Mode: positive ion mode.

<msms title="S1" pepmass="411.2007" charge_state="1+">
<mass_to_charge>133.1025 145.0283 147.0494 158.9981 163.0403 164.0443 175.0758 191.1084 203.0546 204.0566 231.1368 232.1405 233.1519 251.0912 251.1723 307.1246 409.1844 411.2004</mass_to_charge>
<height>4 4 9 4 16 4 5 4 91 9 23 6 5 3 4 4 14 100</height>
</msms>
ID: Ion C19H32NaO8+, likely [M+Na]+ of C19H32O8; structure open. Elutes at 3.7 min.
Peaks: 411.2004 = precursor | 233.1519 = C13H22NaO2+ | 231.1368 = C13H20NaO2+ | 203.0546 = C6H12NaO6+ | 133.1025 = C10H13+

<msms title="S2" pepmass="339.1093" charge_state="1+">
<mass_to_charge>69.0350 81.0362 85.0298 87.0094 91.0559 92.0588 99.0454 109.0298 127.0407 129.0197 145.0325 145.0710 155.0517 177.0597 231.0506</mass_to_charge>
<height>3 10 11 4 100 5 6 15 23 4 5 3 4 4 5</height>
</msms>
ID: The ion is C16H19O8+. Elutes at 3.6 min.
Chance of each structure for C16H20O9 [M+H-H2O]+: 0.30 O=C(O)CC(=O)OCC1OC(OCc2ccccc2)C(O)C(O)C1O | 0.70 other
Peaks: 231.0506 = C9H11O7+ | 127.0407 = C6H7O3+ | 109.0298 = C6H5O2+ | 99.0454 = C5H7O2+ | 91.0559 = C7H7+ | 87.0094 = C3H3O3+ | 85.0298 = C4H5O2+ | 81.0362 = C5H5O+

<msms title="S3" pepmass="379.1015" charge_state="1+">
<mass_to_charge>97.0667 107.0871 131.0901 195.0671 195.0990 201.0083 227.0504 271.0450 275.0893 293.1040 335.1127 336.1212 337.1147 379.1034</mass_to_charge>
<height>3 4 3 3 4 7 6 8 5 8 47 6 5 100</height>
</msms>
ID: Ion C16H20NaO9+, likely [M+Na]+ of C16H20O9; structure open. Elutes at 3.5 min.
Chance of each structure for C16H20O9 [M+Na]+: 0.53 O=C(O)CC(=O)OCC1OC(OCc2ccccc2)C(O)C(O)C1O | 0.03 Cc1ccc(OC2OC(COC(=O)CC(=O)O)C(O)C(O)C2O)cc1 (in silico) | 0.44 other
Peaks: 379.1034 = precursor | 335.1127 = C15H20NaO7+ | 293.1040 = C13H18NaO6+ | 275.0893 = C13H16NaO5+ | 107.0871 = C8H11+ | 97.0667 = C6H9O+

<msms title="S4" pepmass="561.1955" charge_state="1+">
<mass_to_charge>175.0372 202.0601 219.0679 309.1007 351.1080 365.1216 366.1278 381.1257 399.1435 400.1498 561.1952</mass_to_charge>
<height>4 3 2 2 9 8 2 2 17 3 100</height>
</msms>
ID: Ion C26H34NaO12+, likely [M+Na]+ of C26H34O12; structure open. Likely class: Lignan glycosides. Elutes at 3.4 min.
Chance of each structure for C26H34O12 [M+Na]+: 0.45 Citrusin A, COc1cc(C=CCO)ccc1OC(CO)C(O)c1ccc(OC2OC(CO)C(O)C(O)C2O)c(OC)c1 | 0.04 COc1cc(C(O)C(COC2OC(CO)C(O)C(O)C2O)Oc2ccc(C=CCO)cc2OC)ccc1O | 0.03 COc1ccc(C=CCO)cc1OC(CO)C(O)c1ccc(OC2OC(CO)C(O)C(O)C2O)c(OC)c1 | 0.48 other
Peaks: 561.1952 = precursor | 399.1435 = C20H24NaO7+ | 381.1257 = C18H21O9+ | 219.0679 = C12H11O4+ | 175.0372 = C8H8NaO3+

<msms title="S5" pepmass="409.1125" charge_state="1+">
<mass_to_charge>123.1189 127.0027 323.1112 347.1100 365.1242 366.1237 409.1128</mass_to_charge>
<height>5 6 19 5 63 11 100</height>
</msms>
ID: Ion C17H22NaO10+, likely [M+Na]+ of C17H22O10; structure open. Elutes at 3.1 min.
Chance of each structure for C17H22O10 [M+Na]+: 0.44 O=C(O)CC(=O)OCC1OC(OCCc2ccc(O)cc2)C(O)C(O)C1O | 0.05 O=C(O)CC(=O)OCC1OC(Oc2ccc(CCO)cc2)C(O)C(O)C1O (in silico) | 0.51 other
Peaks: 409.1128 = precursor | 365.1242 = C16H22NaO8+ | 347.1100 = C16H20NaO7+ | 323.1112 = C14H20NaO7+ | 123.1189 = C9H15+

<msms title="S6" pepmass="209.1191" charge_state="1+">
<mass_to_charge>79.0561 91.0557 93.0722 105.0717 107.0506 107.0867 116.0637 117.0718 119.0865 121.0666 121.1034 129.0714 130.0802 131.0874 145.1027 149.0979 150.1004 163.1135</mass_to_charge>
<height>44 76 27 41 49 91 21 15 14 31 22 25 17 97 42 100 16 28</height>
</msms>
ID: The ion is C12H17O3+. Elutes at 3.2 min.
Peaks: 163.1135 = C11H15O+ | 149.0979 = C10H13O+ | 145.1027 = C11H13+ | 131.0874 = C10H11+ | 129.0714 = C10H9+ | 121.1034 = C9H13+ | 121.0666 = C8H9O+ | 119.0865 = C9H11+ | 117.0718 = C9H9+ | 107.0867 = C8H11+ | 107.0506 = C7H7O+ | 105.0717 = C8H9+ | 93.0722 = C7H9+ | 91.0557 = C7H7+ | 79.0561 = C6H7+

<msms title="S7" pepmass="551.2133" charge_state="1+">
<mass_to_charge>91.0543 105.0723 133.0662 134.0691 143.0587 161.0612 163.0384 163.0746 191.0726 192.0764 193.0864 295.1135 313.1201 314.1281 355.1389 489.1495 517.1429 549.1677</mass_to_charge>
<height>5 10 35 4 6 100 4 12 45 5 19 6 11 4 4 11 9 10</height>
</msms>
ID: Level 3: related to the [M+H-H2O]+ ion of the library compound, COc1ccc(C(OC2OC(CO)C(O)C(O)C2O)C(CO)Oc2ccc(C=CCO)cc2OC)cc1O, with +CH2O (+30.0106 Da). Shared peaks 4, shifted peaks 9. That gives C27H35O12+. The formula is firmer than the structure. Elutes at 3.6 min.
Peaks: 193.0864 = C11H13O3+ | 191.0726 = C11H11O3+ | 161.0612 = C10H9O2+ | 133.0662 = C9H9O+ | 105.0723 = C8H9+ | 91.0543 = C7H7+

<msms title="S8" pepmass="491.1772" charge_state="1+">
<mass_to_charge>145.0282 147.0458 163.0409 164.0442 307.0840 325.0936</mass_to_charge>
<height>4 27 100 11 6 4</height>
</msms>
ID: Ion C21H31O13+, likely [M+H]+ of C21H30O13; structure open. Elutes at 3.0 min.
Chance of each structure for C21H30O13 [M+H]+: 0.45 CC(O)C(O)C(O)C(O)COC1OC(COC(=O)C=Cc2ccc(O)c(O)c2)C(O)C(O)C1O | 0.55 other
Peaks: 325.0936 = C15H17O8+ | 163.0409 = C9H7O3+ | 147.0458 = C9H7O2+ | 145.0282 = C9H5O2+

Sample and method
Source given for the study: food metagenome
Instrument: maXis
This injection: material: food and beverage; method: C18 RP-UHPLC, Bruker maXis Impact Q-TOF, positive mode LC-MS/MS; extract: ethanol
Study: Global Foodomics dataset 3500
